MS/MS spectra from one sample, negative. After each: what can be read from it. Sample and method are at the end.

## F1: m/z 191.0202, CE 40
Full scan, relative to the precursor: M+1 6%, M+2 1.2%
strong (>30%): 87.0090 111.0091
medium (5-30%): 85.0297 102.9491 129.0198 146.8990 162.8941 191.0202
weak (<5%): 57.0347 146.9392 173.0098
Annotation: Citric acid, C6H8O7, [M-H]-, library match (level 2). SMILES O=C(O)CC(O)(CC(=O)O)C(=O)O. (Organic acids and derivatives / Carboxylic acids and derivatives). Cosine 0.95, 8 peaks. Elutes at 13.0 min.
Peak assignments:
  191.0202 = precursor
  173.0098 = C6H5O6-
  129.0198 = C5H5O4-
  111.0091 = C5H3O3-
  87.0090 = C3H3O3-
  85.0297 = C4H5O2-
  57.0347 = C3H5O-

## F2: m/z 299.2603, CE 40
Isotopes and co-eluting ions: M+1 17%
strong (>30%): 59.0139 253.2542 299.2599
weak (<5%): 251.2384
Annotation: Ion formula C18H35O3-; adduct and structure open. Class: Fatty Acyls. Elutes at 10.0 min.
Peak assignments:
  299.2599 = precursor
  253.2542 = C17H33O-
  251.2384 = C17H31O-
  59.0139 = C2H3O2-

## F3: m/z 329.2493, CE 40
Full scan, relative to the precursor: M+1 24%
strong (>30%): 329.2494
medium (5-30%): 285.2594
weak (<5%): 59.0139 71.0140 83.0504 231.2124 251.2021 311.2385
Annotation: Ion formula C22H33O2-; adduct and structure open. Class: Fatty Acyls. Elutes at 10.1 min.
Peak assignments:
  329.2494 = precursor
  311.2385 = C22H31O-
  285.2594 = C21H33-
  251.2021 = C16H27O2-
  231.2124 = C17H27-
  83.0504 = C5H7O-
  71.0140 = C3H3O2-
  59.0139 = C2H3O2-

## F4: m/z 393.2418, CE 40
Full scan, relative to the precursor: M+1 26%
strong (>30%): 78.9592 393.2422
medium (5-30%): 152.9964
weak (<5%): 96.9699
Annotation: C19H38O6P-; most likely C19H39O6P as [M-H]-. No structure assigned. Elutes at 10.0 min.
Ranked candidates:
  1-hexadecylglycerone 3-phosphate, CCCCCCCCCCCCCCCCOCC(=O)COP(=O)(O)O as [M-H]-: 22%
  [(Z)-octadec-9-enyl] dihydrogen phosphate, CCCCCCCCC=CCCCCCCCCOP(=O)(O)O as [M+HCOO]-: 7%
  something else: 71%
Peak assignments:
  393.2422 = precursor
  152.9964 = C3H6O5P-
  96.9699 = H2O4P-
  78.9592 = O3P-

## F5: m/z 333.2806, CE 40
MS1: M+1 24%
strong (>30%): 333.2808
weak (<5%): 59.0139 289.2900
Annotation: Ion formula C22H37O2-; adduct and structure open. Elutes at 10.8 min.
Peak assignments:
  333.2808 = precursor
  289.2900 = C21H37-
  59.0139 = C2H3O2-

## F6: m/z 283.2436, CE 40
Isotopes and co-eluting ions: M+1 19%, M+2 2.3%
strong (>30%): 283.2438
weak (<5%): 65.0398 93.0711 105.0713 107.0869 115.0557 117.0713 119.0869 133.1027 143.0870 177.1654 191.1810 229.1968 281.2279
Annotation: Ion formula C21H31-; adduct and structure open. May be an in-source fragment. Elutes at 10.0 min.
Peak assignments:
  283.2438 = precursor
  229.1968 = C17H25-
  191.1810 = C14H23-
  177.1654 = C13H21-
  143.0870 = C11H11-
  133.1027 = C10H13-
  119.0869 = C9H11-
  117.0713 = C9H9-
  115.0557 = C9H7-
  107.0869 = C8H11-
  105.0713 = C8H9-
  93.0711 = C7H9-
  65.0398 = C5H5-

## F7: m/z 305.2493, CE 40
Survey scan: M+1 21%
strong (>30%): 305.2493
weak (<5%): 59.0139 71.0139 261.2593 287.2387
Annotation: [M-H]- of FA 20:3, C20H34O2. Elutes at 10.2 min.
Peak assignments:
  305.2493 = precursor
  287.2387 = C20H31O-
  261.2593 = C19H33-
  71.0139 = C3H3O2-
  59.0139 = C2H3O2-

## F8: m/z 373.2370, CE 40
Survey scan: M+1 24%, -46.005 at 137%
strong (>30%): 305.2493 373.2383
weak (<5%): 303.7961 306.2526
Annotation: Ion formula C21H34NaO4-; adduct and structure open. Class: Fatty Acyls. Another ion of the same compound would help confirm this. Elutes at 10.2 min.
Peak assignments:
  373.2383 = precursor
  305.2493 = C20H33O2-

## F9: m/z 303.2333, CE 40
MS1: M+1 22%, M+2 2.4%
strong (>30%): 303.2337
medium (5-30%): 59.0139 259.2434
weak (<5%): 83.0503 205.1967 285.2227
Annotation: Lipid FA 20:4 (C20H32O2, [M-H]-), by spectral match. Compound class: fatty acid. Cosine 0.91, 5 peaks. Elutes at 10.0 min.
Peak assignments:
  303.2337 = precursor
  285.2227 = C20H29O-
  259.2434 = C19H31-
  205.1967 = C15H25-
  83.0503 = C5H7O-
  59.0139 = C2H3O2-

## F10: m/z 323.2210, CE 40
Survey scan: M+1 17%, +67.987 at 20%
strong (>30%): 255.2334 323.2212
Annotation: Ion formula C17H32NaO4-; adduct and structure open. Class: Fatty Acyls. Another ion of the same compound would help confirm this. Elutes at 10.3 min.
Peak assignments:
  323.2212 = precursor
  255.2334 = C16H31O2-

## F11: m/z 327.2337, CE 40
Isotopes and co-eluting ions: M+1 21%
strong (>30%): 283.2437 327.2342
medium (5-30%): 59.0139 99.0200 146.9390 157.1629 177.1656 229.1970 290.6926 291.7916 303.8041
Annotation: [M-H]- of FA 22:6, C22H32O2. Elutes at 11.3 min.
Peak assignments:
  327.2342 = precursor
  283.2437 = C21H31-
  229.1970 = C17H25-
  177.1656 = C13H21-
  59.0139 = C2H3O2-

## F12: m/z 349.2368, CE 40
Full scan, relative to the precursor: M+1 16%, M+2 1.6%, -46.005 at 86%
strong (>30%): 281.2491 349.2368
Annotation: Ion formula C19H34NaO4-; adduct and structure open. Another ion of the same compound would help confirm this. Elutes at 10.4 min.
Peak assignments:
  349.2368 = precursor
  281.2491 = C18H33O2-

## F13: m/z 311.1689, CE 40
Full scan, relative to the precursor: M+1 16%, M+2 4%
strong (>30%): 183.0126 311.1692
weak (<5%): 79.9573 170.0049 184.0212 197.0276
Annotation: C17H27O3S-; most likely C17H28O3S as [M-H]-. No structure assigned. Class: Benzene and substituted derivatives. Elutes at 10.4 min.
Ranked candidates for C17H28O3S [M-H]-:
  4-undecan-3-ylbenzenesulfonic acid, CCCCCCCCC(CC)c1ccc(S(=O)(=O)O)cc1: 13%
  4-undecan-6-ylbenzenesulfonic acid, CCCCCC(CCCCC)c1ccc(S(=O)(=O)O)cc1: 11%
  C11-LAS, CCCCCCC(CCCC)c1ccc(S(=O)(=O)O)cc1: 7%
  4-undecan-2-ylbenzenesulfonic acid, CCCCCCCCCC(C)c1ccc(S(=O)(=O)O)cc1: 7%
  something else: 62%
Peak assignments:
  311.1692 = precursor
  183.0126 = C8H7O3S-

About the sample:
Source: Homo sapiens
Mass spectrometer: Thermo Q Exactive HF-X Orbitrap
Method: reversed phase C18, negative mode
Treatment: untreated control
Material: monocytes (cultured cells)
Sample metadata: sample source: Cultured cells; chromatography: Reversed phase; ACQUITY UPLC BEH C18 (100 x 2.1mm,1.7um)
Study: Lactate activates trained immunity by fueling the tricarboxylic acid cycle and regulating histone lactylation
